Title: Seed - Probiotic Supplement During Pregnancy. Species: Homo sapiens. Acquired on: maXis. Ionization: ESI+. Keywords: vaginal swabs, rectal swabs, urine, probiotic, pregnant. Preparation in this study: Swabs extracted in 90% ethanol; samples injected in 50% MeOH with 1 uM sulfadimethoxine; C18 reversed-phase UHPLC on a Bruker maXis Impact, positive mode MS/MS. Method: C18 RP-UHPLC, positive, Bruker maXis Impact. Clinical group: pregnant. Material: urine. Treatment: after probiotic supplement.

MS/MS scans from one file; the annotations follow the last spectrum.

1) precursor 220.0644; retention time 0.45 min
159.0652 | 21; 158.0594 | 53; 157.0769 | 51; 144.1029 | 69 [C7H14NO2+ loss of CO2S]; 132.0451 | 56 [C8H6NO+ loss of H8O3S]; 131.0555 | 40; 130.0503 | 971 [C5H8NO3+ loss of C3H6OS]; 121.0634 | 43; 114.0377 | 53 [C5H8NS+ loss of C3H6O4]; 112.0398 | 56 [C5H6NO2+ loss of C3H8O2S]; 88.0396 | 573 [C3H6NO2+ loss of C5H8O2S]; 86.0330 | 21; 85.0489 | 24; 85.0287 | 502 [C4H5O2+ loss of C4H9NO2S]; 84.0800 | 32; 84.0447 | 1000 [C4H6NO+ loss of C4H8O3S]; 81.0572 | 41; 80.0505 | 22.
2) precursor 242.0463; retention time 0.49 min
196.0983 | 282; 183.0526 | 59; 178.1022 | 54; 158.0867 | 70; 152.0726 | 111; 152.0322 | 127 [C5H7NNaO3+ loss of C3H6OS]; 150.0565 | 94; 141.0231 | 64; 132.0663 | 1000 [C5H10NO3+ loss of C3H3NaOS]; 128.1047 | 90; 124.0774 | 81; 114.0552 | 82 [C5H8NO2+ loss of C3H5NaO2S]; 110.0356 | 468 [C6H6O2+•]; 105.0699 | 69 [C8H9+ loss of H4NNaO4S]; 86.0964 | 332 [C5H12N+ loss of C3HNaO4S]; 86.0607 | 450 [C4H8NO+ loss of C4H5NaO3S]; 81.0352 | 57; 68.0504 | 70 [C4H6N+ loss of C4H7NaO4S].
3) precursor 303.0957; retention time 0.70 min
303.0997 | 92; 243.0855 | 141; 225.1114 | 144; 225.0735 | 129 [C9H14NaO5+ loss of C4H2N2]; 197.0807 | 572 [C10H13O4+ loss of C3H3N2NaO]; 162.0546 | 159 [C9H8NO2+ loss of C4H8NNaO3]; 148.0034 | 98; 144.1013 | 226 [C7H14NO2+ loss of C6H2NNaO3]; 141.0549 | 101 [C7H9O3+ loss of C6H7N2NaO2]; 123.0815 | 87 [C8H11O+ loss of C5H5N2NaO4]; 123.0443 | 86 [C7H7O2+ loss of C6H9N2NaO3]; 114.0652 | 148; 113.0604 | 571 [C6H9O2+ loss of C7H7N2NaO3]; 95.0864 | 124 [C7H11+]; 95.0495 | 143 [C6H7O+]; 85.0291 | 1000 [C4H5O2+]; 81.0700 | 94 [C6H9+]; 71.0493 | 130 [C4H7O+].

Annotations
1 (220.0644): Likely formula C8H13NO4S ([M+H]+, ion C8H14NO4S+). Class: Carboxylic acids and derivatives.
2 (242.0463): Likely formula C8H13NO4S ([M+Na]+, ion C8H13NNaO4S+). Class: Carboxylic acids and derivatives. Another ion of the same compound would help confirm this.
3 (303.0957): Likely formula C13H16N2O5 ([M+Na]+, ion C13H16N2NaO5+). Class: Carboxylic acids and derivatives. Another ion of the same compound would help confirm this.
